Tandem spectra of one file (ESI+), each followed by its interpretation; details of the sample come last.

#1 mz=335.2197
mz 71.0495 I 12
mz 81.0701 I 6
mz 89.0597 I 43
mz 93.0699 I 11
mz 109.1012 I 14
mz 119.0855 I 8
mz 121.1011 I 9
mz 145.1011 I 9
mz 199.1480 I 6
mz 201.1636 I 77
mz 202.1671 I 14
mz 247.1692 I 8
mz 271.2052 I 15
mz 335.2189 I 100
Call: Formula C20H30O4, ion [M+H]+. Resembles 7-hydroxy-1,4a-dimethyl-9-oxo-7-propan-2-yl-2,3,4,4b,5,6,10,10a-octahydrophenanthrene-1-carboxylic acid (CC(C)C1(O)C=C2C(=O)CC3C(C)(C(=O)O)CCCC3(C)C2CC1) but not peak for peak; possibly an isomer. Retention 283 s.
Assigned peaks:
- m/z 71.0495 C4H7O+
- m/z 81.0701 C6H9+
- m/z 93.0699 C7H9+
- m/z 109.1012 C8H13+
- m/z 119.0855 C9H11+
- m/z 145.1011 C11H13+ loss of C9H18O4
- m/z 199.1480 C15H19+ loss of C5H12O4
- m/z 201.1636 C15H21+ loss of C5H10O4
- m/z 271.2052 C19H27O+ loss of CH2O2 + H2O
- m/z 335.2189 precursor

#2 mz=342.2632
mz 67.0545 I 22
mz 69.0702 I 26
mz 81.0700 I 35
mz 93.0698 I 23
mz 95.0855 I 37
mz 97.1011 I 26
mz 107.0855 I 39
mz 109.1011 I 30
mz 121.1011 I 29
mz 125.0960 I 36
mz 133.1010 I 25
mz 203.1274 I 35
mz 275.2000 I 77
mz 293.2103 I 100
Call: Ion formula C19H36NO4+; adduct and structure open. Retention 303 s.
Assigned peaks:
- m/z 67.0545 C5H7+
- m/z 69.0702 C5H9+
- m/z 81.0700 C6H9+
- m/z 93.0698 C7H9+
- m/z 95.0855 C7H11+
- m/z 97.1011 C7H13+
- m/z 107.0855 C8H11+
- m/z 109.1011 C8H13+
- m/z 125.0960 C8H13O+
- m/z 133.1010 C10H13+
- m/z 203.1274 C10H19O4+ loss of C9H17N
- m/z 275.2000 C18H27O2+ loss of CH9NO2
- m/z 293.2103 C18H29O3+ loss of CH7NO

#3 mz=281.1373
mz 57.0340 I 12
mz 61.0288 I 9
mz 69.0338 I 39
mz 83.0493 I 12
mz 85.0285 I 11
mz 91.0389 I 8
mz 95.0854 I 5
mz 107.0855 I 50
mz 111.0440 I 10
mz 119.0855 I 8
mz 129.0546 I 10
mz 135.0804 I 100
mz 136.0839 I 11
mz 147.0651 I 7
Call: Ion formula C15H21O5+; adduct and structure open. Retention 291 s.
Ranked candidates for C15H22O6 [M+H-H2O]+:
- 0.27 Cc1ccc(C2OC(CO)C(O)C(C(O)CO)O2)cc1C
- 0.09 Cc1ccc(C2OCC(O)C(C(O)C(O)CO)O2)cc1C
- 0.07 Cc1ccc(C2OCC(O)C(C(O)C(O)CO)O2)c(C)c1
- 0.57 other
Assigned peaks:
- m/z 57.0340 C3H5O+
- m/z 61.0288 C2H5O2+
- m/z 69.0338 C4H5O+
- m/z 83.0493 C5H7O+ loss of C10H14O4
- m/z 85.0285 C4H5O2+ loss of C11H16O3
- m/z 91.0389 C3H7O3+ loss of C12H14O2
- m/z 95.0854 C7H11+ loss of C8H10O5
- m/z 107.0855 C8H11+ loss of C7H10O5
- m/z 111.0440 C6H7O2+ loss of C9H14O3
- m/z 119.0855 C9H11+ loss of C6H10O5
- m/z 129.0546 C6H9O3+ loss of C9H12O2
- m/z 135.0804 C9H11O+ loss of C6H10O4
- m/z 147.0651 C6H11O4+ loss of C9H10O

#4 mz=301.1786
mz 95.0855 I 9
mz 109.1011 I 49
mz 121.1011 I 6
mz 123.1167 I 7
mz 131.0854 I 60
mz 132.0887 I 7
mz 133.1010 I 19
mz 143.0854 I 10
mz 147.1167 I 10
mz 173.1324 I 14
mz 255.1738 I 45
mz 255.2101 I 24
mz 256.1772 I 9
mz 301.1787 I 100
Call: Likely formula C19H24O3 ([M+H]+, ion C19H25O3+). Class: Prenol lipids. Retention 285 s.
Ranked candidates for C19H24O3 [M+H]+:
- 0.49 Angustanoic acid G, CC(=O)c1ccc2c(c1)CCC1C(C)(C(=O)O)CCCC21C
- 0.51 other
Assigned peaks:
- m/z 95.0855 C7H11+
- m/z 109.1011 C8H13+ loss of C11H12O3
- m/z 123.1167 C9H15+ loss of C10H10O3
- m/z 131.0854 C10H11+ loss of C9H14O3
- m/z 133.1010 C10H13+ loss of C9H12O3
- m/z 143.0854 C11H11+ loss of C8H14O3
- m/z 147.1167 C11H15+ loss of C8H10O3
- m/z 173.1324 C13H17+ loss of C6H8O3
- m/z 255.1738 C18H23O+ loss of CH2O2
- m/z 301.1787 precursor

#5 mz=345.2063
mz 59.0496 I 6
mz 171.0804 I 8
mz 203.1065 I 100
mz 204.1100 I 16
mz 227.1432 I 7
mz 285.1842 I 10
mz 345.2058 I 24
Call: Likely formula C21H28O4 ([M+H]+, ion C21H29O4+). Class: Prenol lipids. Retention 283 s.
Ranked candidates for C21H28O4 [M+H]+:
- 0.38 Methyl 15-hydroxy-7-oxodehydroabietate, COC(=O)C1(C)CCCC2(C)c3ccc(C(C)(C)O)cc3C(=O)CC12
- 0.27 COC(=O)C1(C)CCCC2(C)c3cc(OC)c(C(C)=O)cc3CCC12
- 0.05 COC(=O)C1(C)CCCC2(C)c3cc(O)c(C(C)C)cc3C(=O)CC12
- 0.30 other
Assigned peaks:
- m/z 59.0496 C3H7O+
- m/z 171.0804 C12H11O+ loss of C9H18O3
- m/z 203.1065 C13H15O2+ loss of C8H14O2
- m/z 227.1432 C16H19O+ loss of C5H10O3
- m/z 285.1842 C19H25O2+ loss of C2H4O2
- m/z 345.2058 precursor

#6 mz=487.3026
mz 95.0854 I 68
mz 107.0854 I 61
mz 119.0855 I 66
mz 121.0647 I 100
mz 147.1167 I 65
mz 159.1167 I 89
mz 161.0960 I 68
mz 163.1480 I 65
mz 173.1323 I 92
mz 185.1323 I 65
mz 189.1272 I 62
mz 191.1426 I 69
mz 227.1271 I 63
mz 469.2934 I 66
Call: Ion formula C29H43O6+; adduct and structure open. Retention 259 s.
Assigned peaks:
- m/z 95.0854 C7H11+
- m/z 107.0854 C8H11+
- m/z 119.0855 C9H11+
- m/z 121.0647 C8H9O+
- m/z 147.1167 C11H15+
- m/z 159.1167 C12H15+
- m/z 161.0960 C11H13O+
- m/z 163.1480 C12H19+
- m/z 173.1323 C13H17+
- m/z 185.1323 C14H17+
- m/z 189.1272 C13H17O+
- m/z 191.1426 C13H19O+
- m/z 227.1271 C12H19O4+
- m/z 469.2934 C29H41O5+ loss of H2O

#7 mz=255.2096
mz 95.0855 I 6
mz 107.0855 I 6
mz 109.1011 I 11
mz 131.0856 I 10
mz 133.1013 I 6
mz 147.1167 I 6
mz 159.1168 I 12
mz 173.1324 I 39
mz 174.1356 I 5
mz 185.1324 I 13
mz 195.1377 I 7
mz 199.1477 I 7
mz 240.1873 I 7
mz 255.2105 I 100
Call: Ion formula C19H27+; adduct and structure open. Retention 291 s.
Assigned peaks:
- m/z 95.0855 C7H11+ loss of C12H16
- m/z 107.0855 C8H11+ loss of C11H16
- m/z 109.1011 C8H13+ loss of C11H14
- m/z 131.0856 C10H11+ loss of C9H16
- m/z 133.1013 C10H13+ loss of C9H14
- m/z 147.1167 C11H15+ loss of C8H12
- m/z 159.1168 C12H15+ loss of C7H12
- m/z 173.1324 C13H17+ loss of C6H10
- m/z 185.1324 C14H17+ loss of C5H10
- m/z 199.1477 C15H19+ loss of C4H8
- m/z 240.1873 C18H24+•
- m/z 255.2105 precursor

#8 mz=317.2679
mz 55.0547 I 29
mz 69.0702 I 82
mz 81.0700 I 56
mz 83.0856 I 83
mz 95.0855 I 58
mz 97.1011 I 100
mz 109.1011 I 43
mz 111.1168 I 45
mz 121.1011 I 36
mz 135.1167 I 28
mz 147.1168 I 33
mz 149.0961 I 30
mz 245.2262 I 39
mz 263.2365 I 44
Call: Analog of FA 18:1;O2; mass difference +2.0157, +H2. Ion C18H37O4+, neutral C18H36O4. Treat the relationship as a lead only. Retention 269 s.
Assigned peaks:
- m/z 55.0547 C4H7+
- m/z 69.0702 C5H9+
- m/z 81.0700 C6H9+
- m/z 83.0856 C6H11+
- m/z 95.0855 C7H11+
- m/z 97.1011 C7H13+
- m/z 109.1011 C8H13+
- m/z 111.1168 C8H15+
- m/z 135.1167 C10H15+ loss of C8H22O4
- m/z 147.1168 C11H15+ loss of C7H22O4
- m/z 263.2365 C18H31O+ loss of 3 H2O

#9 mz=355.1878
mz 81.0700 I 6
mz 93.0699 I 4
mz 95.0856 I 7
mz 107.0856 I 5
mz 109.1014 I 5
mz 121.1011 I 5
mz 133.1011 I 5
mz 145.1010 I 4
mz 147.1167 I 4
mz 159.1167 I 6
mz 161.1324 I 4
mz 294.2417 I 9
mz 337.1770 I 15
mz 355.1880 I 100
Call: Likely formula C20H28O4 ([M+Na]+, ion C20H28NaO4+). Retention 274 s.
Ranked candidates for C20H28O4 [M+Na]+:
- 0.07 CC(C)(O)c1ccc2c(c1)C(O)CC1C(C)(C(=O)O)CCCC21C
- 0.04 CC1=C(C=O)CC2C1(C)CCC(C)C2(C)CCC1=CC(=O)OC1O
- 0.89 other
Assigned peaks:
- m/z 81.0700 C6H9+
- m/z 93.0699 C7H9+
- m/z 95.0856 C7H11+
- m/z 107.0856 C8H11+
- m/z 109.1014 C8H13+
- m/z 133.1011 C10H13+
- m/z 145.1010 C11H13+
- m/z 147.1167 C11H15+
- m/z 159.1167 C12H15+ loss of C8H13NaO4
- m/z 161.1324 C12H17+ loss of C8H11NaO4
- m/z 337.1770 C20H26NaO3+ loss of H2O
- m/z 355.1880 precursor

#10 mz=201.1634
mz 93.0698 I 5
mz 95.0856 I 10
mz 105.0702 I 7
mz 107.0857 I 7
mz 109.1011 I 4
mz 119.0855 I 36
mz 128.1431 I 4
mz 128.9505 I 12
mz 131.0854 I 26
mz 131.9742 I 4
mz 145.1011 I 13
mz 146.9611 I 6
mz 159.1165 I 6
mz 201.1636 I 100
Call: Ion formula C15H21+; adduct and structure open. Retention 272 s.
Assigned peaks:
- m/z 93.0698 C7H9+ loss of C8H12
- m/z 95.0856 C7H11+ loss of C8H10
- m/z 105.0702 C8H9+ loss of C7H12
- m/z 107.0857 C8H11+ loss of C7H10
- m/z 109.1011 C8H13+ loss of C7H8
- m/z 119.0855 C9H11+ loss of C6H10
- m/z 131.0854 C10H11+ loss of C5H10
- m/z 145.1011 C11H13+ loss of C4H8
- m/z 159.1165 C12H15+ loss of C3H6
- m/z 201.1636 precursor

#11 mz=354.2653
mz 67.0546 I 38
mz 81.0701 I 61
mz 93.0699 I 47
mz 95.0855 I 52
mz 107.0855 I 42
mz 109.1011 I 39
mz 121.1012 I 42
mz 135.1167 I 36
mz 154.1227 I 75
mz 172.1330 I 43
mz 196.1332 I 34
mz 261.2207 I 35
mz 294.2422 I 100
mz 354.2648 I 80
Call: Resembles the [M+H]+ spectrum of FA 18:2;O (m/z 297.2424); the precursor differs by +C2H3NO. Ion C20H36NO4+, neutral C20H35NO4. Treat the relationship as a lead only. Retention 292 s.
Assigned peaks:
- m/z 67.0546 C5H7+
- m/z 81.0701 C6H9+
- m/z 93.0699 C7H9+
- m/z 95.0855 C7H11+
- m/z 107.0855 C8H11+
- m/z 109.1011 C8H13+
- m/z 135.1167 C10H15+
- m/z 154.1227 C9H16NO+
- m/z 196.1332 C11H18NO2+ loss of C9H18O2
- m/z 261.2207 C18H29O+ loss of C2H7NO3
- m/z 354.2648 precursor

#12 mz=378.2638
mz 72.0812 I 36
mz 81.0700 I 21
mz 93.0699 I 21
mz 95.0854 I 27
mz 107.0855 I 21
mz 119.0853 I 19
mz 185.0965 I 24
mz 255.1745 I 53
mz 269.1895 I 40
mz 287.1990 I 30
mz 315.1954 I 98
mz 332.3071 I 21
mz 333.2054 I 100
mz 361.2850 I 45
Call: Ion formula C22H36NO4+; adduct and structure open. Retention 273 s.
Assigned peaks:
- m/z 81.0700 C6H9+
- m/z 93.0699 C7H9+
- m/z 95.0854 C7H11+
- m/z 107.0855 C8H11+
- m/z 119.0853 C9H11+
- m/z 185.0965 C13H13O+ loss of C9H23NO3
- m/z 269.1895 C19H25O+ loss of C3H11NO3
- m/z 287.1990 C19H27O2+ loss of C3H9NO2
- m/z 315.1954 C20H27O3+ loss of C2H9NO
- m/z 333.2054 C20H29O4+ loss of C2H7N

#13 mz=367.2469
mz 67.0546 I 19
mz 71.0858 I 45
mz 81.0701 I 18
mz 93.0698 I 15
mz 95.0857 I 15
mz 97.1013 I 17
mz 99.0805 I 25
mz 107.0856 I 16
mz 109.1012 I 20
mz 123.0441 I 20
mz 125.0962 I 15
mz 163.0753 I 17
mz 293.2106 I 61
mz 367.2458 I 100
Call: Ion formula C21H35O5+; adduct and structure open. Retention 284 s.
Assigned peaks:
- m/z 67.0546 C5H7+
- m/z 71.0858 C5H11+
- m/z 81.0701 C6H9+
- m/z 93.0698 C7H9+
- m/z 95.0857 C7H11+
- m/z 97.1013 C7H13+
- m/z 99.0805 C6H11O+
- m/z 107.0856 C8H11+
- m/z 109.1012 C8H13+
- m/z 123.0441 C7H7O2+
- m/z 125.0962 C8H13O+
- m/z 163.0753 C10H11O2+
- m/z 293.2106 C18H29O3+ loss of C3H6O2
- m/z 367.2458 precursor

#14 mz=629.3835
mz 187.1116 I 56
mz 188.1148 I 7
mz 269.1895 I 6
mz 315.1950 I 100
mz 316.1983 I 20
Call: Ion formula C40H53O6+; adduct and structure open. Class: Prenol lipids. Retention 306 s.
Assigned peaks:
- m/z 187.1116 C13H15O+
- m/z 269.1895 C19H25O+
- m/z 315.1950 C20H27O3+

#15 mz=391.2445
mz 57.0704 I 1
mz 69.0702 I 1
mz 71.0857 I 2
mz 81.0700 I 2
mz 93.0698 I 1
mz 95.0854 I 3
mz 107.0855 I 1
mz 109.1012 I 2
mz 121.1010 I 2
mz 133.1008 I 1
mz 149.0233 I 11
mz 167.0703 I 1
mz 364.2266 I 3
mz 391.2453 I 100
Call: Likely formula C21H36O5 ([M+Na]+, ion C21H36NaO5+). Retention 306 s.
Assigned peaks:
- m/z 57.0704 C4H9+
- m/z 69.0702 C5H9+
- m/z 71.0857 C5H11+
- m/z 81.0700 C6H9+
- m/z 93.0698 C7H9+
- m/z 95.0854 C7H11+
- m/z 107.0855 C8H11+
- m/z 109.1012 C8H13+
- m/z 133.1008 C10H13+
- m/z 149.0233 C8H5O3+
- m/z 167.0703 C9H11O3+
- m/z 391.2453 precursor

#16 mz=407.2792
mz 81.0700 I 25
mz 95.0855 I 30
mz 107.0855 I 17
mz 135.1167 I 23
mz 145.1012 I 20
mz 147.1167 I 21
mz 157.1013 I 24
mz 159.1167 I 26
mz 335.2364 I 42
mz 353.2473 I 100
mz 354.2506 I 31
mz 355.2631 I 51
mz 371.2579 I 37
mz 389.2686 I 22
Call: C24H38O5, [M+H]+: CC(CCC(=O)O)C1CCC2C3C(=O)C(O)C4CC(O)CCC4(C)C3CCC12C or an isomer (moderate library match). Retention 258 s.
Assigned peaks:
- m/z 81.0700 C6H9+
- m/z 95.0855 C7H11+
- m/z 107.0855 C8H11+
- m/z 135.1167 C10H15+
- m/z 145.1012 C11H13+
- m/z 147.1167 C11H15+
- m/z 157.1013 C12H13+
- m/z 159.1167 C12H15+
- m/z 335.2364 C24H31O+ loss of H8O4
- m/z 353.2473 C24H33O2+ loss of 3 H2O
- m/z 371.2579 C24H35O3+ loss of 2 H2O
- m/z 389.2686 C24H37O4+ loss of H2O

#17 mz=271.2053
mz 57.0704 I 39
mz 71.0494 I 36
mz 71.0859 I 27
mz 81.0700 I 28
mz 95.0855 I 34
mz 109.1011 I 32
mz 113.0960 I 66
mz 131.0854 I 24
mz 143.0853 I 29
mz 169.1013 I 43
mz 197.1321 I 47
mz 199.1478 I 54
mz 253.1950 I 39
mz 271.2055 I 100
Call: Ion formula C19H27O+; adduct and structure open. Retention 301 s.
Assigned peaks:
- m/z 57.0704 C4H9+
- m/z 71.0494 C4H7O+
- m/z 71.0859 C5H11+
- m/z 81.0700 C6H9+ loss of C13H18O
- m/z 95.0855 C7H11+ loss of C12H16O
- m/z 109.1011 C8H13+ loss of C11H14O
- m/z 113.0960 C7H13O+ loss of C12H14
- m/z 131.0854 C10H11+ loss of C9H16O
- m/z 143.0853 C11H11+ loss of C8H16O
- m/z 169.1013 C13H13+ loss of C6H14O
- m/z 197.1321 C15H17+ loss of C4H10O
- m/z 199.1478 C15H19+ loss of C4H8O
- m/z 253.1950 C19H25+ loss of H2O
- m/z 271.2055 precursor

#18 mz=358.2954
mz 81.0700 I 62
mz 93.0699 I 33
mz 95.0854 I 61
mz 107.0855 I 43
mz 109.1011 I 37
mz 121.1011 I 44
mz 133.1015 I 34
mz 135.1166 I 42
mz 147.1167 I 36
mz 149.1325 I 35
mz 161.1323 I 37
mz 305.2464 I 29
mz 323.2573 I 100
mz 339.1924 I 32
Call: Likely formula C20H36O4 ([M+NH4]+, ion C20H40NO4+). Retention 287 s.
Assigned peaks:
- m/z 81.0700 C6H9+
- m/z 93.0699 C7H9+
- m/z 95.0854 C7H11+
- m/z 107.0855 C8H11+
- m/z 109.1011 C8H13+
- m/z 133.1015 C10H13+
- m/z 135.1166 C10H15+
- m/z 147.1167 C11H15+
- m/z 149.1325 C11H17+
- m/z 161.1323 C12H17+ loss of C8H23NO4
- m/z 305.2464 C20H33O2+ loss of 2 H2O + NH3
- m/z 323.2573 C20H35O3+ loss of H2O + NH3

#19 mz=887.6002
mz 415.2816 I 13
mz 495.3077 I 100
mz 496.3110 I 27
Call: Unassigned. Retention 298 s.

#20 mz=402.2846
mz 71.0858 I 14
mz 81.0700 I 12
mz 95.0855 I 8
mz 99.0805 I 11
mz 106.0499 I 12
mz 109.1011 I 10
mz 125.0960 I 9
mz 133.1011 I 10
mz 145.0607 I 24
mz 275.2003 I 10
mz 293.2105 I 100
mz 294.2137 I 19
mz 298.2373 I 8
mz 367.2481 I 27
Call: Likely formula C21H36O6 ([M+NH4]+, ion C21H40NO6+). Retention 294 s.
Assigned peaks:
- m/z 71.0858 C5H11+
- m/z 81.0700 C6H9+
- m/z 95.0855 C7H11+
- m/z 99.0805 C6H11O+
- m/z 109.1011 C8H13+
- m/z 125.0960 C8H13O+
- m/z 133.1011 C10H13+
- m/z 275.2003 C18H27O2+ loss of C3H13NO4
- m/z 293.2105 C18H29O3+ loss of C3H11NO3
- m/z 298.2373 C17H32NO3+ loss of C4H8O3
- m/z 367.2481 C21H35O5+ loss of H2O + NH3

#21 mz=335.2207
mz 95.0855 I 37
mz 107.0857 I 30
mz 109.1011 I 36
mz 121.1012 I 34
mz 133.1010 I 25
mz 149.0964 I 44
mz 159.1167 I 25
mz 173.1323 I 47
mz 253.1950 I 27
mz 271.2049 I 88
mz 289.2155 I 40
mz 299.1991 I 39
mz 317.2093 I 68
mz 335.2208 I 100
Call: Ion formula C20H31O4+; adduct and structure open. Retention 248 s.
Assigned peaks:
- m/z 95.0855 C7H11+
- m/z 107.0857 C8H11+
- m/z 109.1011 C8H13+
- m/z 133.1010 C10H13+
- m/z 149.0964 C10H13O+ loss of C10H18O3
- m/z 159.1167 C12H15+ loss of C8H16O4
- m/z 173.1323 C13H17+ loss of C7H14O4
- m/z 253.1950 C19H25+ loss of CH6O4
- m/z 271.2049 C19H27O+ loss of CH2O2 + H2O
- m/z 289.2155 C19H29O2+ loss of CH2O2
- m/z 299.1991 C20H27O2+ loss of 2 H2O
- m/z 317.2093 C20H29O3+ loss of H2O
- m/z 335.2208 precursor

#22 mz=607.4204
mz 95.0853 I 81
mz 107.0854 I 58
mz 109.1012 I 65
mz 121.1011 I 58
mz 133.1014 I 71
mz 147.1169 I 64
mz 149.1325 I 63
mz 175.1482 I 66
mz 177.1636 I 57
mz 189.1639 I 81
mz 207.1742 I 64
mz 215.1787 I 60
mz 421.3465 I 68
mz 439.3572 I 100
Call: Likely formula C35H58O8 ([M+H]+, ion C35H59O8+). Class: Prenol lipids. Retention 268 s.
Ranked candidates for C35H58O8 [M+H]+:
- 0.13 CC1(C)CC2C3=CCC4C5(C)CCC(O)C(C)(CO)C5CCC4(C)C3(C)CCC2(C)C(OC2OCC(O)C(O)C2O)C1O
- 0.05 CC1(C)CC2C3=CCC4C5(C)CCC(O)C(C)(CO)C5CCC4(C)C3(C)CCC2(C)C(O)C1OC1OCC(O)C(O)C1O
- 0.82 other
Assigned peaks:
- m/z 95.0853 C7H11+
- m/z 107.0854 C8H11+
- m/z 109.1012 C8H13+
- m/z 133.1014 C10H13+
- m/z 147.1169 C11H15+
- m/z 149.1325 C11H17+
- m/z 175.1482 C13H19+
- m/z 177.1636 C13H21+
- m/z 189.1639 C14H21+
- m/z 207.1742 C14H23O+
- m/z 215.1787 C16H23+
- m/z 439.3572 C30H47O2+ loss of C5H12O6

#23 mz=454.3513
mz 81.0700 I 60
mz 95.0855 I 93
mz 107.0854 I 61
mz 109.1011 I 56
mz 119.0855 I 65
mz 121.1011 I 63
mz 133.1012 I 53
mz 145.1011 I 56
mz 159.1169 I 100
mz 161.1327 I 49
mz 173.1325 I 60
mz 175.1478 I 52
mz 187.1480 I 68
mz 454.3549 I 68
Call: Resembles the [M+NH4]+ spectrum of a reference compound (CCC1C(O)C2C(CC(O)C3(C)C(C(C)CC(C)C(=O)O)CCC23)C2(C)CCC(O)CC12, m/z 468.3684); the precursor differs by -CH2. Likely C26H44O5, observed as [M+NH4]+. Treat the relationship as a lead only. Retention 258 s.
Assigned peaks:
- m/z 81.0700 C6H9+
- m/z 95.0855 C7H11+
- m/z 107.0854 C8H11+
- m/z 109.1011 C8H13+
- m/z 119.0855 C9H11+
- m/z 133.1012 C10H13+
- m/z 145.1011 C11H13+
- m/z 159.1169 C12H15+
- m/z 161.1327 C12H17+
- m/z 173.1325 C13H17+
- m/z 175.1478 C13H19+
- m/z 187.1480 C14H19+
- m/z 454.3549 precursor

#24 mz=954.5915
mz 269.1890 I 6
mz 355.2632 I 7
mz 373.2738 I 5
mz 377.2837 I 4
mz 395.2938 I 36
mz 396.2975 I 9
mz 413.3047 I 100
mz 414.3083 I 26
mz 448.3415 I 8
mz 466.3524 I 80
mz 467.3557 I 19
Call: Unassigned. Retention 258 s.

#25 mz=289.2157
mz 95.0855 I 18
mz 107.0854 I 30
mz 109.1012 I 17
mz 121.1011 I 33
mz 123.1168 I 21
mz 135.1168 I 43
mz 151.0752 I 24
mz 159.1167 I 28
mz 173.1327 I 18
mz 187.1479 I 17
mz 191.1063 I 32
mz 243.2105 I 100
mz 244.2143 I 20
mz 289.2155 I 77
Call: Ion formula C19H29O2+; adduct and structure open. Class: Prenol lipids. Retention 277 s.
Assigned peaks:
- m/z 95.0855 C7H11+ loss of C12H18O2
- m/z 107.0854 C8H11+ loss of C11H18O2
- m/z 109.1012 C8H13+ loss of C11H16O2
- m/z 123.1168 C9H15+ loss of C10H14O2
- m/z 135.1168 C10H15+ loss of C9H14O2
- m/z 151.0752 C9H11O2+ loss of C10H18
- m/z 159.1167 C12H15+ loss of C7H14O2
- m/z 173.1327 C13H17+ loss of C6H12O2
- m/z 187.1479 C14H19+ loss of C5H10O2
- m/z 191.1063 C12H15O2+ loss of C7H14
- m/z 243.2105 C18H27+ loss of CH2O2
- m/z 289.2155 precursor

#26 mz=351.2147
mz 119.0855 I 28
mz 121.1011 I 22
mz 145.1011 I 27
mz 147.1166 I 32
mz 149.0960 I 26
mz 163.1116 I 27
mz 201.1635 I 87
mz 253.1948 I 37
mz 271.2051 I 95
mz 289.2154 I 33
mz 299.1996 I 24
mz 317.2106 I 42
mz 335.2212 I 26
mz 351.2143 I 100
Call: Tentative composition C20H31O5+. Retention 270 s.
Assigned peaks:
- m/z 119.0855 C9H11+
- m/z 145.1011 C11H13+
- m/z 147.1166 C11H15+
- m/z 149.0960 C10H13O+
- m/z 163.1116 C11H15O+ loss of C9H16O4
- m/z 201.1635 C15H21+ loss of C5H10O5
- m/z 253.1948 C19H25+ loss of CH6O5
- m/z 271.2051 C19H27O+ loss of CH4O4
- m/z 289.2154 C19H29O2+ loss of CH2O3
- m/z 351.2143 precursor

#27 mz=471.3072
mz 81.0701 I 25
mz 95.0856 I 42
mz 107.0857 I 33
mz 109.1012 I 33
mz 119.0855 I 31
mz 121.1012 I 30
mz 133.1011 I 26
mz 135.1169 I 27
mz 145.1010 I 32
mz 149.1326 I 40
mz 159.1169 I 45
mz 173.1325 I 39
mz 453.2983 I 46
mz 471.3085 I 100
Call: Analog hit: a known compound | CC1(C(=O)O)CCC2(C)CCC3(C)C(=C2C1)CC(=O)C1C2(C)CCC(=O)C(C)(C)C2CCC13C | [M+H]+ | delta +1.9793 | +O -CH2. Ion C29H43O5+, neutral C29H42O5. The link is tentative. Retention 293 s.
Assigned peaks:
- m/z 81.0701 C6H9+
- m/z 95.0856 C7H11+
- m/z 107.0857 C8H11+
- m/z 109.1012 C8H13+
- m/z 119.0855 C9H11+
- m/z 133.1011 C10H13+
- m/z 135.1169 C10H15+
- m/z 145.1010 C11H13+
- m/z 149.1326 C11H17+
- m/z 159.1169 C12H15+
- m/z 173.1325 C13H17+
- m/z 453.2983 C29H41O4+ loss of H2O
- m/z 471.3085 precursor

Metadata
Sample origin: Mus musculus
MS platform: Q Exactive
Preparation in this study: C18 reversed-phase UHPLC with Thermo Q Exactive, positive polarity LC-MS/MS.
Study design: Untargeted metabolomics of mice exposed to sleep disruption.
Strain: C57BL/6N
Method: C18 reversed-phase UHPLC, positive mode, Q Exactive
Treatment: sleep disruption (group not specified)
Study: ONR MouseStudy
Keywords: Sleep disruption
Accession: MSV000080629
